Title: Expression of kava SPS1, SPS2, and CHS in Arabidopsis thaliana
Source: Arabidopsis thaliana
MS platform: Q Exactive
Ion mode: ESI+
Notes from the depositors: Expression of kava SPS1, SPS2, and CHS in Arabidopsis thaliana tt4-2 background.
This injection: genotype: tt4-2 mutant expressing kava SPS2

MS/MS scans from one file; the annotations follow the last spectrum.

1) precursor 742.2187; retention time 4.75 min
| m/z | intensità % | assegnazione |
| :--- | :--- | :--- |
| 72.0805 | 2 |  |
| 123.0445 | 3 |  |
| 129.1020 | 2 |  |
| 155.0704 | 8 | C8H11O3+ |
| 181.0491 | 4 |  |
| 231.0652 | 29 | C13H11O4+ |
| 247.0594 | 6 | C13H11O5+ |
| 265.0860 | 4 |  |
| 275.0551 | 100 | C14H11O6+ |
| 277.0703 | 4 | C14H13O6+ |
| 323.0918 | 6 | C19H15O5+ |
| 325.1070 | 5 | C19H17O5+ |
| 351.0865 | 16 | C20H15O6+ |
| 368.0894 | 4 |  |
| 369.0978 | 2 |  |
| 379.0807 | 4 | C21H15O7+ |
| 383.1127 | 89 | C21H19O7+ |
| 411.1075 | 32 | C22H19O8+ |
| 429.1189 | 6 | C22H21O9+ |
2) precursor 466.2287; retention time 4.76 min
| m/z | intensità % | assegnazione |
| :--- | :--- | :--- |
| 69.0699 | 5 | C5H9+ |
| 79.0542 | 7 | C6H7+ |
| 81.0334 | 4 |  |
| 81.0699 | 11 | C6H9+ |
| 85.0286 | 4 | C4H5O2+ |
| 91.0546 | 4 | C7H7+ |
| 93.0700 | 10 | C7H9+ |
| 95.0491 | 5 | C6H7O+ |
| 103.0390 | 7 | C4H7O3+ |
| 105.0699 | 4 |  |
| 107.0490 | 4 | C7H7O+ |
| 107.0856 | 6 | C8H11+ |
| 121.1013 | 29 | C9H13+ |
| 125.0598 | 6 | C7H9O2+ |
| 127.0753 | 7 | C7H11O2+ |
| 131.0856 | 25 | C10H11+ |
| 143.0704 | 36 | C7H11O3+ |
| 149.0963 | 39 | C10H13O+ |
| 159.0804 | 7 | C11H11O+ |
| 161.0809 | 10 | C7H13O4+ |
| 167.1065 | 6 | C10H15O2+ |
| 177.0910 | 25 | C11H13O2+ |
| 195.1017 | 43 | C11H15O3+ |
| 199.0965 | 6 | C10H15O4+ |
| 201.1121 | 15 | C10H17O4+ |
| 217.1072 | 12 | C10H17O5+ |
| 251.1277 | 6 | C14H19O4+ |
| 269.1384 | 100 | C14H21O5+ |
3) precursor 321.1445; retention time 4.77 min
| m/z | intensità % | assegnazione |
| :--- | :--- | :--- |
| 122.0601 | 19 | C7H8NO+ |
| 136.0757 | 6 | C8H10NO+ |
| 164.0706 | 100 | C9H10NO2+ |
| 182.0813 | 63 | C9H12NO3+ |
4) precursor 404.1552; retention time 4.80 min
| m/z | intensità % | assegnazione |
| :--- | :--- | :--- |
| 75.0441 | 4 |  |
| 85.0284 | 3 |  |
| 91.0543 | 59 | C7H7+ |
| 137.0598 | 19 | C8H9O2+ |
| 141.0183 | 8 | C6H5O4+ |
| 193.0860 | 100 | C11H13O3+ |
| 207.0649 | 4 | C11H11O4+ |
| 211.0965 | 8 | C11H15O4+ |
5) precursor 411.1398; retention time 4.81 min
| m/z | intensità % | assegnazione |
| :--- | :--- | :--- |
| 71.0491 | 3 |  |
| 81.0335 | 19 | C5H5O+ |
| 99.0441 | 10 | C5H7O2+ |
| 117.0548 | 5 | C5H9O3+ |
| 175.0866 | 8 | C10H11N2O+ |
| 191.0815 | 100 | C10H11N2O2+ |
| 271.1072 | 3 |  |
| 289.1181 | 13 | C15H17N2O4+ |
| 307.1286 | 30 | C15H19N2O5+ |
| 325.1394 | 14 | C15H21N2O6+ (C3H2O3 lost) |
| 331.1281 | 3 |  |
| 349.1395 | 3 |  |
| 375.1194 | 10 | C18H19N2O7+ (2 H2O lost) |
| 393.1274 | 9 |  |
6) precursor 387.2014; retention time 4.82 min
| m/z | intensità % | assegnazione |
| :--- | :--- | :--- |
| 61.0286 | 3 |  |
| 69.0337 | 10 | C4H5O+ |
| 85.0284 | 68 | C4H5O2+ |
| 87.0443 | 7 | C4H7O2+ |
| 91.0390 | 6 | C3H7O3+ |
| 97.0285 | 22 | C5H5O2+ |
| 97.0649 | 4 |  |
| 99.0441 | 6 | C5H7O2+ |
| 109.0285 | 5 | C6H5O2+ |
| 121.1012 | 4 |  |
| 123.0805 | 19 | C8H11O+ |
| 125.0598 | 7 | C7H9O2+ |
| 127.0391 | 31 | C6H7O3+ |
| 133.1013 | 4 |  |
| 137.0963 | 3 |  |
| 138.0665 | 8 |  |
| 145.0496 | 44 | C6H9O4+ |
| 149.0963 | 5 | C10H13O+ |
| 151.0754 | 100 | C9H11O2+ |
| 153.0912 | 5 | C9H13O2+ |
| 163.1118 | 73 | C11H15O+ |
| 181.1223 | 37 | C11H17O2+ |
| 189.1275 | 28 | C13H17O+ |
| 207.0658 | 4 |  |
| 207.1380 | 84 | C13H19O2+ |
| 225.1485 | 16 | C13H21O3+ |
| 255.1233 | 7 | C13H19O5+ |
| 387.2016 | 12 | precursor |
7) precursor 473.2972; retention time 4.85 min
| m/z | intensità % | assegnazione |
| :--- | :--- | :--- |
| 72.0808 | 75 | C4H10N+ |
| 85.0648 | 5 | C5H9O+ |
| 86.0964 | 91 | C5H12N+ |
| 95.0855 | 13 | C7H11+ |
| 102.0549 | 6 | C4H8NO2+ |
| 105.0183 | 3 |  |
| 113.0598 | 4 | C6H9O2+ |
| 119.0856 | 3 |  |
| 123.0805 | 11 | C8H11O+ |
| 132.1021 | 20 | C6H14NO2+ |
| 135.1167 | 10 | C10H15+ |
| 147.1170 | 3 |  |
| 149.0961 | 11 | C10H13O+ |
| 161.1323 | 7 | C12H17+ |
| 165.1280 | 4 | C11H17O+ |
| 183.1128 | 4 |  |
| 185.1654 | 4 | C10H21N2O+ |
| 189.1274 | 11 | C13H17O+ |
| 197.1283 | 4 |  |
| 201.1234 | 14 | C9H17N2O3+ |
| 207.1382 | 14 | C13H19O2+ |
| 215.1390 | 78 | C10H19N2O3+ |
| 229.1174 | 5 | C10H17N2O4+ |
| 231.1705 | 31 | C11H23N2O3+ |
| 243.1339 | 100 | C11H19N2O4+ |
8) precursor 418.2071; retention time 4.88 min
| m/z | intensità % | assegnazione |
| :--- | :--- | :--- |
| 70.0650 | 2 |  |
| 85.0284 | 7 | C4H5O2+ |
| 161.0959 | 4 |  |
| 165.0546 | 3 |  |
| 193.1225 | 4 |  |
| 203.1066 | 20 | C13H15O2+ |
| 221.1172 | 76 | C13H17O3+ |
| 239.1278 | 100 | C13H19O4+ |
| 374.1853 | 9 |  |
| 394.1554 | 2 |  |
9) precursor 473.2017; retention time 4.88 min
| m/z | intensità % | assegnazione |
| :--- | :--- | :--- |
| 67.0544 | 9 | C5H7+ |
| 72.0808 | 8 |  |
| 85.0284 | 16 | C4H5O2+ |
| 85.0648 | 26 | C5H9O+ |
| 86.0964 | 15 |  |
| 95.0856 | 100 | C7H11+ |
| 97.0284 | 7 | C5H5O2+ |
| 105.0183 | 16 | C3H5O4+ |
| 107.0856 | 7 | C8H11+ |
| 109.0283 | 8 | C6H5O2+ |
| 113.0597 | 39 | C6H9O2+ |
| 119.0856 | 23 | C9H11+ |
| 121.1012 | 9 | C9H13+ |
| 123.0805 | 81 | C8H11O+ |
| 127.0390 | 17 | C6H7O3+ |
| 135.1169 | 44 | C10H15+ |
| 145.0493 | 7 | C6H9O4+ |
| 147.1167 | 14 | C11H15+ |
| 149.0961 | 72 | C10H13O+ |
| 151.1482 | 13 | C11H19+ |
| 161.1325 | 35 | C12H17+ |
| 163.1119 | 13 | C11H15O+ |
| 165.1273 | 21 | C11H17O+ |
| 179.1428 | 10 | C12H19O+ |
| 189.1274 | 47 | C13H17O+ |
| 207.1380 | 86 | C13H19O2+ |
| 215.1383 | 7 |  |
| 243.1338 | 10 |  |
10) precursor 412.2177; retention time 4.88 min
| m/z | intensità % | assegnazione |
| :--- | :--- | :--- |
| 69.0335 | 11 | C4H5O+ |
| 69.0700 | 43 | C5H9+ |
| 81.0334 | 7 | C5H5O+ |
| 85.0285 | 61 | C4H5O2+ |
| 87.0078 | 18 | C3H3O3+ |
| 97.0286 | 23 | C5H5O2+ |
| 99.0440 | 10 | C5H7O2+ |
| 105.0184 | 71 | C3H5O4+ |
| 109.0285 | 29 | C6H5O2+ |
| 111.1169 | 60 | C8H15+ |
| 127.0391 | 100 | C6H7O3+ |
| 129.1275 | 75 | C8H17O+ |
| 145.0495 | 27 | C6H9O4+ |
| 147.1383 | 6 | C8H19O2+ |
| 159.0289 | 9 | C6H7O5+ |
| 189.0394 | 5 | C7H9O6+ |
| 213.0397 | 6 | C9H9O6+ |
| 231.0498 | 24 |  |
11) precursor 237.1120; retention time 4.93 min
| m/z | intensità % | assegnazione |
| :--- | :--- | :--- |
| 59.0493 | 3 |  |
| 83.0490 | 19 | C5H7O+ |
| 85.0285 | 100 | C4H5O2+ |
| 109.9748 | 2 |  |
| 111.0439 | 11 | C6H7O2+ |
| 115.9642 | 4 |  |
| 125.0597 | 34 | C7H9O2+ |
| 135.0803 | 40 | C9H11O+ |
| 149.0957 | 4 |  |
| 151.1427 | 2 |  |
| 153.0549 | 13 | C8H9O3+ (C5H8O lost) |
| 153.0912 | 22 | C9H13O2+ (C4H4O2 lost) |
| 159.0807 | 11 | C11H11O+ (C2H6O3 lost) |
| 160.0745 | 2 |  |
| 172.9430 | 17 |  |
| 177.0911 | 62 | C11H13O2+ (C2H4O2 lost) |
| 179.0707 | 10 | C10H11O3+ (C3H6O lost) |
| 181.0494 | 10 | C9H9O4+ (C4H8 lost) |
| 190.9535 | 20 |  |
| 191.1074 | 17 | C12H15O2+ (CH2O2 lost) |
| 195.1017 | 15 | C11H15O3+ (C2H2O lost) |
| 195.9587 | 11 |  |
| 209.1170 | 33 | C12H17O3+ (CO lost) |
| 213.9685 | 5 |  |
| 219.1013 | 32 | C13H15O3+ (H2O lost) |
| 237.1127 | 5 | precursor |
12) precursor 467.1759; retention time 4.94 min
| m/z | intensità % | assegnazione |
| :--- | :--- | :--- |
| 55.0545 | 7 | C4H7+ |
| 69.0336 | 14 | C4H5O+ |
| 81.0335 | 19 | C5H5O+ |
| 85.0285 | 11 | C4H5O2+ |
| 87.0078 | 9 | C3H3O3+ |
| 97.0285 | 16 | C5H5O2+ |
| 97.1013 | 34 | C7H13+ |
| 99.0442 | 7 | C5H7O2+ |
| 105.0184 | 17 | C3H5O4+ |
| 109.0285 | 55 | C6H5O2+ |
| 115.1119 | 19 | C7H15O+ |
| 127.0390 | 100 | C6H7O3+ |
| 129.0182 | 4 | C5H5O4+ |
| 145.0491 | 4 | C6H9O4+ |
| 147.0290 | 4 |  |
| 159.0289 | 9 | C6H7O5+ |
| 213.0396 | 10 | C9H9O6+ |
| 231.0500 | 12 | C9H11O7+ |
| 299.0392 | 5 |  |
| 317.0515 | 4 |  |

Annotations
1 (742.2187): Tentative composition C32H40NO19+.
2 (466.2287): Likely formula C20H32O11 ([M+NH4]+, ion C20H36NO11+).
3 (321.1445): The ion is C16H21N2O5+.
4 (404.1552): Likely formula C17H22O10 ([M+NH4]+, ion C17H26NO10+). Likely class: Organooxygen compounds.
Structure candidates for C17H22O10 [M+NH4]+, most likely first: O=C(Cc1ccccc1)OCC(CO)OC1OC(C(=O)O)C(O)C(O)C1O (in silico): 0.07; O=C(Cc1ccccc1)OCC(O)COC1OC(C(=O)O)C(O)C(O)C1O (in silico): 0.04; not listed: 0.89
5 (411.1398): Likely formula C18H22N2O9 ([M+H]+, ion C18H23N2O9+). Likely class: Diazanaphthalenes.
Structure candidates for C18H22N2O9 [M+H]+, most likely first: Cc1cc2[nH]c(=O)c(=O)n(CC(O)C(O)C(O)COC(=O)CC(=O)O)c2cc1C (in silico): 0.19; not listed: 0.81
6 (387.2014): The ion is C19H31O8+.
7 (473.2972): The ion is C22H41N4O7+.
8 (418.2071): Likely formula C19H28O9 ([M+NH4]+, ion C19H32NO9+).
Structure candidates for C19H28O9 [M+NH4]+, most likely first: CC(=O)C=CC12OC1(C)C(=O)C(OC1OC(CO)C(O)C(O)C1O)CC2(C)C: 0.21; Hexose +, CC1=CC(=O)CC(C)(C)C1(O)C=CC(=O)COC1OC(CO)C(O)C(O)C1O: 0.08; CC(=O)C=CC12OC1(C)C(OC1OC(CO)C(O)C(O)C1O)C(=O)CC2(C)C (in silico): 0.06; not listed: 0.65
9 (473.2017): Best formula C22H32O11 as [M+H]+; not identified further.
10 (412.2177): Likely formula C17H30O10 ([M+NH4]+, ion C17H34NO10+). Likely class: Fatty Acyls.
11 (237.1120): Likely formula C13H16O4 ([M+H]+, ion C13H17O4+).
Structure candidates for C13H16O4 [M+H]+, most likely first: CC1(C)CC(=O)C2=C(C1)OC1OC(=O)CC21C: 0.08; CC1(C)CC(=O)C2=C(C1)OC1(C)OC(=O)CC21: 0.05; not listed: 0.87
12 (467.1759): The ion is C19H31O13+.
